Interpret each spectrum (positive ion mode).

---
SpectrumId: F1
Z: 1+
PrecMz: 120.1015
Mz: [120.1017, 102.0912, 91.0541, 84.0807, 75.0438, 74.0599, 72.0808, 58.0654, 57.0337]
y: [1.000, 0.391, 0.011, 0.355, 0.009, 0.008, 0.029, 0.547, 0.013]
C5H14NO2+; most likely C5H13NO2 as [M+H]+. No structure assigned. RT 0.6 min.
Structure candidates for C5H13NO2 [M+H]+, most likely first: 3-(ethylamino)propane-1,2-diol, CCNCC(O)CO: 16%; not listed: 84%
Peak formulas, by exact mass: 58.0654 C3H8N+ loss of C2H6O2; 72.0808 C4H10N+ loss of CH4O2; 84.0807 C5H10N+ loss of 2 H2O; 102.0912 C5H12NO+ loss of H2O; 120.1017 precursor

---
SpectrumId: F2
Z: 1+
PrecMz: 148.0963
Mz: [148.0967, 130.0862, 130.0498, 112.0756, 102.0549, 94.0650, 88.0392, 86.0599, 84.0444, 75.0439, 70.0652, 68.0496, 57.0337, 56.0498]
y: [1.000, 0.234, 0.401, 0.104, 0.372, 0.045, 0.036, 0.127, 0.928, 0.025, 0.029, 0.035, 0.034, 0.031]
Composition C6H14NO3+; not identified further. RT 0.6 min.
Peak formulas, by exact mass: 84.0444 C4H6NO+ loss of C2H8O2; 86.0599 C4H8NO+ loss of C2H6O2; 94.0650 C6H8N+ loss of 3 H2O; 102.0549 C4H8NO2+ loss of C2H6O; 112.0756 C6H10NO+ loss of 2 H2O; 130.0862 C6H12NO2+ loss of H2O; 148.0967 precursor

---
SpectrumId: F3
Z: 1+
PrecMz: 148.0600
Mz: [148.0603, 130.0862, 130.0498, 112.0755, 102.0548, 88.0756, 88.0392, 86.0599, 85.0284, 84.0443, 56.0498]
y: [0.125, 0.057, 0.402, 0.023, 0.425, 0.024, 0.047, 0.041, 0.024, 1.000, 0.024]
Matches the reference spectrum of glutamic acid. Formula C5H9NO4, ion [M+H]+, structure NC(CCC(=O)O)C(=O)O. Compound class: Organic acids and derivatives > Carboxylic acids and derivatives. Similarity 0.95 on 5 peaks. RT 0.6 min.
Peak formulas, by exact mass: 56.0498 C3H6N+ loss of C2H4O4; 84.0443 C4H6NO+ loss of CH2O2 + H2O; 85.0284 C4H5O2+ loss of CH5NO2; 102.0548 C4H8NO2+ loss of CH2O2; 130.0498 C5H8NO3+ loss of H2O; 148.0603 precursor

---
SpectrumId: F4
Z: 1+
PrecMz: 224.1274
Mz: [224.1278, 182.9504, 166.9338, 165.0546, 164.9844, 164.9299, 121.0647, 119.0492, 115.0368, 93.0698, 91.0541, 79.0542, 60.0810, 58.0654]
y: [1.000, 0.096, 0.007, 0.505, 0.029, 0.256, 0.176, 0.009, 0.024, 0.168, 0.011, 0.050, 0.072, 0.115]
Composition C12H18NO3+; not identified further. RT 0.7 min.
Peak formulas, by exact mass: 58.0654 C3H8N+; 60.0810 C3H10N+; 79.0542 C6H7+; 93.0698 C7H9+; 121.0647 C8H9O+; 165.0546 C9H9O3+ loss of C3H9N; 224.1278 precursor

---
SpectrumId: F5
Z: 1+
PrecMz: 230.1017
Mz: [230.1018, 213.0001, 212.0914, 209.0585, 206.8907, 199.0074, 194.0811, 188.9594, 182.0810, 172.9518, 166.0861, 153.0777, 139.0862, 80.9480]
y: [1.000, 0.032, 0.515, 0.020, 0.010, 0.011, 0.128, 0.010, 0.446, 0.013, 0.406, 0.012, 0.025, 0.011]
C10H16NO5+; most likely C10H15NO5 as [M+H]+. No structure assigned. RT 0.7 min.
Structure candidates for C10H15NO5 [M+H]+, most likely first: CC1OC(=O)C2(CO)N(C)C(=O)C(C)C12O: 10%; Cc1ncc(CO)c(C(O)C(O)CO)c1O: 9%; not listed: 81%
Peak formulas, by exact mass: 166.0861 C9H12NO2+ loss of CH2O2 + H2O; 182.0810 C9H12NO3+ loss of CH4O2; 194.0811 C10H12NO3+ loss of 2 H2O; 212.0914 C10H14NO4+ loss of H2O; 230.1018 precursor

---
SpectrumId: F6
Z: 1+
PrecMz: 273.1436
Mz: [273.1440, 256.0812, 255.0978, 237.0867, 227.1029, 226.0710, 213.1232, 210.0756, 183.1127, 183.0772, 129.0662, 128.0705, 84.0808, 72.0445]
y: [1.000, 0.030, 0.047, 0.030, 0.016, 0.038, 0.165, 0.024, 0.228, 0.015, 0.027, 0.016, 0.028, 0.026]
Composition C12H21N2O5+; not identified further. Another ion of the same compound would help confirm this. RT 0.7 min.
Peak formulas, by exact mass: 72.0445 C3H6NO+; 84.0808 C5H10N+; 128.0705 C6H10NO2+; 129.0662 C5H9N2O2+; 183.0772 C8H11N2O3+ loss of C4H10O2; 183.1127 C9H15N2O2+ loss of C3H6O3; 210.0756 C10H12NO4+ loss of C2H9NO; 213.1232 C10H17N2O3+ loss of C2H4O2; 227.1029 C10H15N2O4+ loss of C2H6O; 273.1440 precursor

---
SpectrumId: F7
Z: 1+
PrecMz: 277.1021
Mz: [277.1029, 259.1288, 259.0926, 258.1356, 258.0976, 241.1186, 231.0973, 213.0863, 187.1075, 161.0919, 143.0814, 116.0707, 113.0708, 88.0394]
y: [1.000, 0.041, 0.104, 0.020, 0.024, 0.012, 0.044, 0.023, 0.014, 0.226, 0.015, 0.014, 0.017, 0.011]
C10H17N2O7+; most likely C10H16N2O7 as [M+H]+. No structure assigned. RT 0.7 min.
Peak formulas, by exact mass: 88.0394 C3H6NO2+; 113.0708 C5H9N2O+; 116.0707 C5H10NO2+; 143.0814 C6H11N2O2+; 161.0919 C6H13N2O3+; 187.1075 C8H15N2O3+ loss of C2H2O4; 213.0863 C9H13N2O4+ loss of CH2O2 + H2O; 231.0973 C9H15N2O5+ loss of CH2O2; 259.0926 C10H15N2O6+ loss of H2O; 277.1029 precursor

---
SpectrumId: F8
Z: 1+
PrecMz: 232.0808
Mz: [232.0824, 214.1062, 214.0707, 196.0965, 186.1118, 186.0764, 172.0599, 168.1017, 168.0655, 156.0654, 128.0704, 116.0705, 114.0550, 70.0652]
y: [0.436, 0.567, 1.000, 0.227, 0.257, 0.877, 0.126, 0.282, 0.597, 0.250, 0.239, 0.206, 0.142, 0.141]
C9H14NO6+; most likely C9H13NO6 as [M+H]+. No structure assigned. Likely class: Carboxylic acids and derivatives. RT 0.7 min.
Peak formulas, by exact mass: 70.0652 C4H8N+; 114.0550 C5H8NO2+; 116.0705 C5H10NO2+; 128.0704 C6H10NO2+; 156.0654 C7H10NO3+ loss of C2H4O3; 168.0655 C8H10NO3+ loss of CH2O2 + H2O; 172.0599 C7H10NO4+ loss of C2H4O2; 186.0764 C8H12NO4+ loss of CH2O2; 214.0707 C9H12NO5+ loss of H2O; 232.0824 precursor

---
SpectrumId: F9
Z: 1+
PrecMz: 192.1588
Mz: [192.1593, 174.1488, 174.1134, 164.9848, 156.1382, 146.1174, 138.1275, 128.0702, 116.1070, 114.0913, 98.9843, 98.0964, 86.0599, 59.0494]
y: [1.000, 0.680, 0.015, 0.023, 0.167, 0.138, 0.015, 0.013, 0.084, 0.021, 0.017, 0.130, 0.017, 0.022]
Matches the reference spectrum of Triisopropanolamine. Formula C9H21NO3, ion [M+H]+, structure CC(O)CN(CC(C)O)CC(C)O. Regioisomers cannot be ruled out by MS2. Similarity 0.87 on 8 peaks. RT 0.7 min.
Peak formulas, by exact mass: 59.0494 C3H7O+; 98.0964 C6H12N+ loss of C3H10O3; 114.0913 C6H12NO+ loss of C3H10O2; 116.1070 C6H14NO+ loss of C3H8O2; 138.1275 C9H16N+ loss of 3 H2O; 156.1382 C9H18NO+ loss of 2 H2O; 174.1488 C9H20NO2+ loss of H2O; 192.1593 precursor

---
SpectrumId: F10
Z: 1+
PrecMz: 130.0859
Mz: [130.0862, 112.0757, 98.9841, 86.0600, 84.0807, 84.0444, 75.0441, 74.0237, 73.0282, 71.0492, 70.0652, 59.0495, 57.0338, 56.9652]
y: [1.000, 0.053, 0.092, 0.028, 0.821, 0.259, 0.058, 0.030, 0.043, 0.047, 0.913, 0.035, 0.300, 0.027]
C6H12NO2+; most likely C6H11NO2 as [M+H]+. No structure assigned. RT 0.7 min.
Structure candidates for C6H11NO2 [M+H]+, most likely first: 3-iminohexanoic acid, CCCC(=N)CC(=O)O: 6%; 5-iminohexanoic acid, CC(=N)CCCC(=O)O: 4%; O=C(O)CC1CCCN1: 4%; not listed: 86%
Peak formulas, by exact mass: 57.0338 C3H5O+ loss of C3H7NO; 70.0652 C4H8N+ loss of C2H4O2; 71.0492 C4H7O+ loss of C2H5NO; 73.0282 C3H5O2+ loss of C3H7N; 75.0441 C3H7O2+ loss of C3H5N; 84.0444 C4H6NO+ loss of C2H6O; 84.0807 C5H10N+ loss of CH2O2; 112.0757 C6H10NO+ loss of H2O; 130.0862 precursor

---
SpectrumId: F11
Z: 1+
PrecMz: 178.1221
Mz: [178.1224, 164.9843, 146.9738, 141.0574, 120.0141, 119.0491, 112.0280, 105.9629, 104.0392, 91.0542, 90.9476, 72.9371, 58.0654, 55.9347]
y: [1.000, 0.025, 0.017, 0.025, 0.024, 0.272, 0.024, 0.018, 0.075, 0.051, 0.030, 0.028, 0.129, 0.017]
C11H16NO+; most likely C11H15NO as [M+H]+. No structure assigned. RT 0.7 min.
Peak formulas, by exact mass: 58.0654 C3H8N+; 91.0542 C7H7+ loss of C4H9NO; 119.0491 C8H7O+ loss of C3H9N; 178.1224 precursor

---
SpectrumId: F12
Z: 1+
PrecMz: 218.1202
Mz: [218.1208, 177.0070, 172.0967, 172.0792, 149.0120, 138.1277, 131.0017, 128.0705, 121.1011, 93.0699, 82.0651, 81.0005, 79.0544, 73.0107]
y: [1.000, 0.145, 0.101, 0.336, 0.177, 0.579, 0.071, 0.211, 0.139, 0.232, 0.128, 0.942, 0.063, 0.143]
C10H20NO2S+; most likely C10H19NO2S as [M+H]+. No structure assigned. Likely class: Sulfonyls. RT 0.8 min.
Structure candidates for C10H19NO2S [M+H]+, most likely first: 9-methylsulfonylnonanenitrile, CS(=O)(=O)CCCCCCCCC#N: 46%; not listed: 54%
Peak formulas, by exact mass: 73.0107 C3H5S+; 79.0544 C6H7+; 81.0005 CH5O2S+; 82.0651 C5H8N+; 93.0699 C7H9+; 121.1011 C9H13+ loss of CH7NO2S; 128.0705 C6H10NO2+ loss of C4H10S; 138.1277 C9H16N+ loss of CH4O2S; 172.0792 C8H14NOS+ loss of C2H6O; 218.1208 precursor

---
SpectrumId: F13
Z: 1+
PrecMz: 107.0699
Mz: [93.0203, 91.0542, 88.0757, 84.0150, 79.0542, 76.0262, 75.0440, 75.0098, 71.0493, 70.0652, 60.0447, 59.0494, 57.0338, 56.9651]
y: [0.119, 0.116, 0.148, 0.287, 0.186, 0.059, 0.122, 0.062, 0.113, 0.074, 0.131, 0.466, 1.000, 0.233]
C4H11O3+; most likely C4H10O3 as [M+H]+. No structure assigned. Likely class: Organooxygen compounds. RT 0.8 min.
Structure candidates for C4H10O3 [M+H]+, most likely first: 1-Deoxy-threitol, CC(O)C(O)CO: 44%; 1,2,4-Butanetriol, OCCC(O)CO: 7%; 2-(hydroxymethyl)propane-1,3-diol, OCC(CO)CO: 3%; not listed: 46%
Peak formulas, by exact mass: 57.0338 C3H5O+ loss of CH6O2; 59.0494 C3H7O+ loss of CH4O2; 71.0493 C4H7O+ loss of 2 H2O; 75.0440 C3H7O2+ loss of CH4O

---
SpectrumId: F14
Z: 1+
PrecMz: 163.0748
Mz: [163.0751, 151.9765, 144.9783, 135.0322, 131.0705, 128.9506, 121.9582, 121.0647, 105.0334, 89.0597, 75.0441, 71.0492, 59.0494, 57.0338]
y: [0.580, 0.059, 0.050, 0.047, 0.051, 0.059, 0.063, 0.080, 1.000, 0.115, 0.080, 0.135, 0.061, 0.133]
Composition C10H11O2+; not identified further. RT 0.8 min.
Structure candidates for C10H10O2 [M+H]+, most likely first: Benzoylacetone, CC(=O)CC(=O)c1ccccc1: 35%; Allyl benzoate, C=CCOC(=O)c1ccccc1: 15%; not listed: 50%
Peak formulas, by exact mass: 57.0338 C3H5O+; 59.0494 C3H7O+; 71.0492 C4H7O+ loss of C6H4O; 75.0441 C3H7O2+ loss of C7H4; 105.0334 C7H5O+ loss of C3H6O; 121.0647 C8H9O+ loss of C2H2O; 163.0751 precursor

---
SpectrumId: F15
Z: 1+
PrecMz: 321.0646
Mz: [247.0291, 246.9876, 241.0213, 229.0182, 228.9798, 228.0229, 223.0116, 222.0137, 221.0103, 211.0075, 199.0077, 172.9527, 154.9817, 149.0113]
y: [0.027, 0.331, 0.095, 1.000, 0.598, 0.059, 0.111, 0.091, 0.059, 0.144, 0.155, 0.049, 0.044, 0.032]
Not annotated. RT 0.9 min.

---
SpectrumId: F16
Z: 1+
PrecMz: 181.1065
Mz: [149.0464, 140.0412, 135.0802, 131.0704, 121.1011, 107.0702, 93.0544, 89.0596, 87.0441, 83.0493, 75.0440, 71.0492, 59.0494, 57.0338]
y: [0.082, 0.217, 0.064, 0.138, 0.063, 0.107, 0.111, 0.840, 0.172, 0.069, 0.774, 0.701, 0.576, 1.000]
C7H17O5+; most likely C7H16O5 as [M+H]+. No structure assigned. RT 0.9 min.
Structure candidates for C7H16O5 [M+H]+, most likely first: 3-(2-hydroxy-3-methoxypropoxy)propane-1,2-diol, COCC(O)COCC(O)CO: 11%; 3-[(2S)-3-hydroxy-2-methoxypropoxy]propane-1,2-diol, COC(CO)COCC(O)CO: 8%; COCC(CO)OC(CO)CO (in silico): 3%; not listed: 78%
Peak formulas, by exact mass: 57.0338 C3H5O+; 59.0494 C3H7O+; 71.0492 C4H7O+; 75.0440 C3H7O2+; 83.0493 C5H7O+ loss of C2H10O4; 87.0441 C4H7O2+ loss of C3H10O3; 89.0596 C4H9O2+ loss of C3H8O3; 93.0544 C3H9O3+ loss of C4H8O2; 107.0702 C4H11O3+ loss of C3H6O2; 131.0704 C6H11O3+ loss of CH6O2

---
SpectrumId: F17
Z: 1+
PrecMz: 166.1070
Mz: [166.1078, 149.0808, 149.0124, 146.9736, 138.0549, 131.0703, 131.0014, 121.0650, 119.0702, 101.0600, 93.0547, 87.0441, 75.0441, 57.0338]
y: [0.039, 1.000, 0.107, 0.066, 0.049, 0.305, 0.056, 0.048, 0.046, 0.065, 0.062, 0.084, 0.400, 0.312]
Composition C6H16NO4+; not identified further. RT 1.2 min.
Peak formulas, by exact mass: 57.0338 C3H5O+; 75.0441 C3H7O2+ loss of C3H9NO2; 87.0441 C4H7O2+ loss of C2H9NO2; 93.0547 C3H9O3+ loss of C3H7NO; 101.0600 C5H9O2+ loss of CH7NO2; 119.0702 C5H11O3+ loss of CH5NO; 131.0703 C6H11O3+ loss of H2O + NH3; 149.0808 C6H13O4+ loss of NH3; 166.1078 precursor

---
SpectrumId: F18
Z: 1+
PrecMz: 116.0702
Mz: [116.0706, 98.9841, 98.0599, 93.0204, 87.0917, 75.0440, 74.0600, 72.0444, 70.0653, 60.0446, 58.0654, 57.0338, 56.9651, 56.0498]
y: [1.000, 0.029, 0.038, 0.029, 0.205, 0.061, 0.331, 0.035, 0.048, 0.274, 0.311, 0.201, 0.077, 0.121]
C5H10NO2+; most likely C5H9NO2 as [M+H]+. No structure assigned. RT 1.2 min.
Peak formulas, by exact mass: 56.0498 C3H6N+ loss of C2H4O2; 57.0338 C3H5O+ loss of C2H5NO; 58.0654 C3H8N+ loss of C2H2O2; 60.0446 C2H6NO+ loss of C3H4O; 70.0653 C4H8N+ loss of CH2O2; 72.0444 C3H6NO+ loss of C2H4O; 74.0600 C3H8NO+ loss of C2H2O; 75.0440 C3H7O2+ loss of C2H3N; 98.0599 C5H8NO+ loss of H2O; 116.0706 precursor

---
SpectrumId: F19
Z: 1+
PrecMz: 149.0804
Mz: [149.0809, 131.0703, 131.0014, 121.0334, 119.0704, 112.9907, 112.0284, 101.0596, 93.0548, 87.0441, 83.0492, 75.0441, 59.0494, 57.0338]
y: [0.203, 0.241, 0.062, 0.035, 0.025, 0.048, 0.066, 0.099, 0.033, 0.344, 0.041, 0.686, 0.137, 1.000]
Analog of Ethylene glycol diglycidyl ether (C(COCC1CO1)OCC1CO1); mass difference -26.0157, -C2H2. Ion C6H13O4+, neutral C6H12O4. Treat the relationship as a lead only. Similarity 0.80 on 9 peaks. Possibly an in-source product of F17. RT 1.2 min.
Peak formulas, by exact mass: 57.0338 C3H5O+ loss of C3H8O3; 59.0494 C3H7O+ loss of C3H6O3; 75.0441 C3H7O2+ loss of C3H6O2; 83.0492 C5H7O+ loss of CH6O3; 87.0441 C4H7O2+ loss of C2H6O2; 93.0548 C3H9O3+ loss of C3H4O; 101.0596 C5H9O2+ loss of CH4O2; 119.0704 C5H11O3+ loss of CH2O; 131.0703 C6H11O3+ loss of H2O; 149.0809 precursor

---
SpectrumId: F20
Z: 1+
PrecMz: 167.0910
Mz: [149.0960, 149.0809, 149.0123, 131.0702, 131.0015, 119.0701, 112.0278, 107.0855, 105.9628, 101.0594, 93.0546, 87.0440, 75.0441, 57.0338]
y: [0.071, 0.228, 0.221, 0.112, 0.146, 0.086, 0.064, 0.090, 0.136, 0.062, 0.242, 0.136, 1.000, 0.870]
C6H15O5+; most likely C6H14O5 as [M+H]+. No structure assigned. RT 1.3 min.
Structure candidates for C6H14O5 [M+H]+, most likely first: Diglycerol, OCC(O)COCC(O)CO: 48%; not listed: 52%
Peak formulas, by exact mass: 57.0338 C3H5O+; 75.0441 C3H7O2+ loss of C3H8O3; 87.0440 C4H7O2+ loss of C2H8O3; 93.0546 C3H9O3+ loss of C3H6O2; 101.0594 C5H9O2+ loss of CH6O3; 119.0701 C5H11O3+ loss of CH4O2; 131.0702 C6H11O3+ loss of 2 H2O; 149.0809 C6H13O4+ loss of H2O

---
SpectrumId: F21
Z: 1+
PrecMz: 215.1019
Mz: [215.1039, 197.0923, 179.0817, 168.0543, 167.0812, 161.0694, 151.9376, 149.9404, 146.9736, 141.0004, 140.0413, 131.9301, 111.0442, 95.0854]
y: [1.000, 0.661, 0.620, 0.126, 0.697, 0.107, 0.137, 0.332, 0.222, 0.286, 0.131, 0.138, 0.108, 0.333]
C9H15N2O4+; most likely C9H14N2O4 as [M+H]+. No structure assigned. RT 1.4 min.
Peak formulas, by exact mass: 95.0854 C7H11+; 111.0442 C6H7O2+; 167.0812 C8H11N2O2+ loss of CH4O2; 179.0817 C9H11N2O2+ loss of 2 H2O; 197.0923 C9H13N2O3+ loss of H2O; 215.1039 precursor

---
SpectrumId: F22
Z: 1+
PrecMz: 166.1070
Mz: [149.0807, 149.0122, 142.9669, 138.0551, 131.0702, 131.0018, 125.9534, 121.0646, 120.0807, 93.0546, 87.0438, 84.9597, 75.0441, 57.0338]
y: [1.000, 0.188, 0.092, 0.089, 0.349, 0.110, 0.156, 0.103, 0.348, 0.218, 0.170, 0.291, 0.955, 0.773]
Composition C6H16NO4+; not identified further. RT 1.5 min.
Peak formulas, by exact mass: 57.0338 C3H5O+; 75.0441 C3H7O2+ loss of C3H9NO2; 87.0438 C4H7O2+ loss of C2H9NO2; 93.0546 C3H9O3+ loss of C3H7NO; 131.0702 C6H11O3+ loss of H2O + NH3; 149.0807 C6H13O4+ loss of NH3

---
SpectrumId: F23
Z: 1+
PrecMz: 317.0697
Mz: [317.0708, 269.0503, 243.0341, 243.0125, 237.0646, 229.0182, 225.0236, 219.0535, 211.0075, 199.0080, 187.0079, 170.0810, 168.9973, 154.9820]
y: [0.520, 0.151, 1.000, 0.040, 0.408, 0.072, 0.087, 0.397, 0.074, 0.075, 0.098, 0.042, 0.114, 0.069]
Unassigned. RT 1.6 min.

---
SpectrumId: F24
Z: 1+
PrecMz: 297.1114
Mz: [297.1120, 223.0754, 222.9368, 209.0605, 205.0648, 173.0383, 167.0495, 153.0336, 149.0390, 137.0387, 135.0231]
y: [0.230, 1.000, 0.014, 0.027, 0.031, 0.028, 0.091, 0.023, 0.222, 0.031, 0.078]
The ion is best explained as C18H17O4+. RT 1.7 min.
Peak formulas, by exact mass: 167.0495 C12H7O+; 223.0754 C15H11O2+ loss of C3H6O2; 297.1120 precursor

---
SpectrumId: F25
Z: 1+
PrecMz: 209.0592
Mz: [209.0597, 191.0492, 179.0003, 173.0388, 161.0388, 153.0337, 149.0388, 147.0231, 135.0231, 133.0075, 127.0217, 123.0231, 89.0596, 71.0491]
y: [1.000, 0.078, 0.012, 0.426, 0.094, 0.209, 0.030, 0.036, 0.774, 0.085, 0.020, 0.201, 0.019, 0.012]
Precursor ion composition C14H9O2+; no structure assigned. RT 1.7 min.

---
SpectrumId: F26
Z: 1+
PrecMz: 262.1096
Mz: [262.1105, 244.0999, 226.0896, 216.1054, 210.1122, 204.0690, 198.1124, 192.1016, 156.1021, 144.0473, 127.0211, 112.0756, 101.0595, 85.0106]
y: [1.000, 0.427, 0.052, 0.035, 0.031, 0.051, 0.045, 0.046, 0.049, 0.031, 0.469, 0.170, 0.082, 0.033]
Composition C11H20NO4S+; not identified further. RT 1.8 min.
Peak formulas, by exact mass: 85.0106 C4H5S+; 101.0595 C5H9O2+; 112.0756 C6H10NO+; 127.0211 C6H7OS+; 144.0473 C6H10NOS+; 156.1021 C8H14NO2+; 192.1016 C11H14NO2+ loss of H6O2S; 198.1124 C10H16NO3+ loss of CH4OS; 204.0690 C8H14NO3S+ loss of C3H6O; 210.1122 C11H16NO3+ loss of H4OS; 216.1054 C10H18NO2S+ loss of CH2O2; 226.0896 C11H16NO2S+ loss of 2 H2O; 244.0999 C11H18NO3S+ loss of H2O; 262.1105 precursor

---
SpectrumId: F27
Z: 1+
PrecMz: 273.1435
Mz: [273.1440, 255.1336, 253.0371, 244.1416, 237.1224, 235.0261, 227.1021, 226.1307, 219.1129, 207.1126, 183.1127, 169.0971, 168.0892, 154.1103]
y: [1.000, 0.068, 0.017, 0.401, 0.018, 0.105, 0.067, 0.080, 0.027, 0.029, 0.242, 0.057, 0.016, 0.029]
C12H21N2O5+; most likely C12H20N2O5 as [M+H]+. No structure assigned. RT 2.0 min.
Peak formulas, by exact mass: 169.0971 C8H13N2O2+; 183.1127 C9H15N2O2+ loss of C3H6O3; 207.1126 C11H15N2O2+ loss of CH6O3; 219.1129 C12H15N2O2+ loss of 3 H2O; 226.1307 C11H18N2O3+•; 227.1021 C10H15N2O4+ loss of C2H6O; 237.1224 C12H17N2O3+ loss of 2 H2O; 255.1336 C12H19N2O4+ loss of H2O; 273.1440 precursor

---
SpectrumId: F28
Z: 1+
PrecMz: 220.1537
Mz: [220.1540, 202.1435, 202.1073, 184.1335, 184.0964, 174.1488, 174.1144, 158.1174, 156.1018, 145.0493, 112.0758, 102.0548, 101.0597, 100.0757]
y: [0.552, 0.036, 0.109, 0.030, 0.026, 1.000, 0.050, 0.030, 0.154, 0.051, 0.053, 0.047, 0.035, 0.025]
C10H22NO4+; most likely C10H21NO4 as [M+H]+. No structure assigned. Likely class: Carboxylic acids and derivatives. RT 2.1 min.
Peak formulas, by exact mass: 102.0548 C4H8NO2+; 112.0758 C6H10NO+; 156.1018 C8H14NO2+ loss of C2H8O2; 174.1488 C9H20NO2+ loss of CH2O2; 220.1540 precursor

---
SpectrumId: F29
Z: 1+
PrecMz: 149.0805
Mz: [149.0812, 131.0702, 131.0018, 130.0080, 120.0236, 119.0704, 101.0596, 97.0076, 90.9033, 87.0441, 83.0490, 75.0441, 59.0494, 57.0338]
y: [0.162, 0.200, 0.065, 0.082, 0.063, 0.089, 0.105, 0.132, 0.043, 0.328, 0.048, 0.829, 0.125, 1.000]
Composition C6H13O4+; not identified further. RT 2.2 min.
Peak formulas, by exact mass: 57.0338 C3H5O+ loss of C3H8O3; 59.0494 C3H7O+ loss of C3H6O3; 75.0441 C3H7O2+ loss of C3H6O2; 83.0490 C5H7O+ loss of CH6O3; 87.0441 C4H7O2+ loss of C2H6O2; 101.0596 C5H9O2+ loss of CH4O2; 119.0704 C5H11O3+ loss of CH2O; 131.0702 C6H11O3+ loss of H2O; 149.0812 precursor

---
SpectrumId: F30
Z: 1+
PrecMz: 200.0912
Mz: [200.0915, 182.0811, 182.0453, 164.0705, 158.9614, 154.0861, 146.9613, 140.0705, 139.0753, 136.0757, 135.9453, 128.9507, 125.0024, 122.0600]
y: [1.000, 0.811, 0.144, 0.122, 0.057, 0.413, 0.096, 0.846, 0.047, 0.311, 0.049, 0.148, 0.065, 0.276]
Composition C9H14NO4+; not identified further. RT 2.3 min.
Peak formulas, by exact mass: 122.0600 C7H8NO+ loss of C2H6O3; 136.0757 C8H10NO+ loss of CH2O2 + H2O; 139.0753 C8H11O2+ loss of CH3NO2; 140.0705 C7H10NO2+ loss of C2H4O2; 154.0861 C8H12NO2+ loss of CH2O2; 164.0705 C9H10NO2+ loss of 2 H2O; 182.0811 C9H12NO3+ loss of H2O; 200.0915 precursor

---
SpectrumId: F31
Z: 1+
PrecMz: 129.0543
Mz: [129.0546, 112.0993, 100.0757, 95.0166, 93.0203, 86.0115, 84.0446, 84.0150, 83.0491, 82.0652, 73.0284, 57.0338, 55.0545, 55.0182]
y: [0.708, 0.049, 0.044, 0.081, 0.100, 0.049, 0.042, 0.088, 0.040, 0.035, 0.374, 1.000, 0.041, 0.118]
Composition C6H9O3+; not identified further. RT 2.3 min.
Peak formulas, by exact mass: 55.0182 C3H3O+ loss of C3H6O2; 55.0545 C4H7+ loss of C2H2O3; 57.0338 C3H5O+ loss of C3H4O2; 73.0284 C3H5O2+ loss of C3H4O; 83.0491 C5H7O+ loss of CH2O2; 129.0546 precursor

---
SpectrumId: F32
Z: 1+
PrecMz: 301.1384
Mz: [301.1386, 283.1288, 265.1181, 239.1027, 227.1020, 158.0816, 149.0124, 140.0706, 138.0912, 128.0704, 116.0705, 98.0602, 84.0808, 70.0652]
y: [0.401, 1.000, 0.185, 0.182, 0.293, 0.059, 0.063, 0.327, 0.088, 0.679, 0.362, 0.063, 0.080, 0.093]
C13H21N2O6+; most likely C13H20N2O6 as [M+H]+. No structure assigned. Likely class: Carboxylic acids and derivatives. RT 2.3 min.
Structure candidates for C13H20N2O6 [M+H]+, most likely first: O=C(O)C1CCCN1C(=O)C1CCC(=O)N1CC(O)CO (in silico): 12%; not listed: 88%
Peak formulas, by exact mass: 70.0652 C4H8N+; 84.0808 C5H10N+; 98.0602 C5H8NO+; 116.0705 C5H10NO2+; 128.0704 C6H10NO2+; 138.0912 C8H12NO+; 140.0706 C7H10NO2+; 158.0816 C7H12NO3+; 227.1020 C10H15N2O4+ loss of C3H6O2; 239.1027 C11H15N2O4+ loss of C2H6O2; 265.1181 C13H17N2O4+ loss of 2 H2O; 283.1288 C13H19N2O5+ loss of H2O; 301.1386 precursor

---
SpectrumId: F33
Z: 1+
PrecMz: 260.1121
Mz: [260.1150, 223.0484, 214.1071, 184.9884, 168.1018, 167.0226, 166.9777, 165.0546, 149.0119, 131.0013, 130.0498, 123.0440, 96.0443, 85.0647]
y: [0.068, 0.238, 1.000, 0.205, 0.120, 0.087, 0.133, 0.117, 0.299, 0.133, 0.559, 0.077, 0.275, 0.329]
C11H18NO6+; most likely C11H17NO6 as [M+H]+. No structure assigned. Likely class: Carboxylic acids and derivatives. RT 2.3 min.
Peak formulas, by exact mass: 85.0647 C5H9O+; 96.0443 C5H6NO+; 123.0440 C7H7O2+; 130.0498 C5H8NO3+; 165.0546 C9H9O3+ loss of C2H9NO3; 168.1018 C9H14NO2+ loss of C2H4O4; 214.1071 C10H16NO4+ loss of CH2O2; 260.1150 precursor

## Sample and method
Source: Ceratotherium simum
Mass spectrometer: Q Exactive
Extract: 50% methanol
Material: feces
Method: LC-MS/MS, Q Exactive, DDA
Dataset: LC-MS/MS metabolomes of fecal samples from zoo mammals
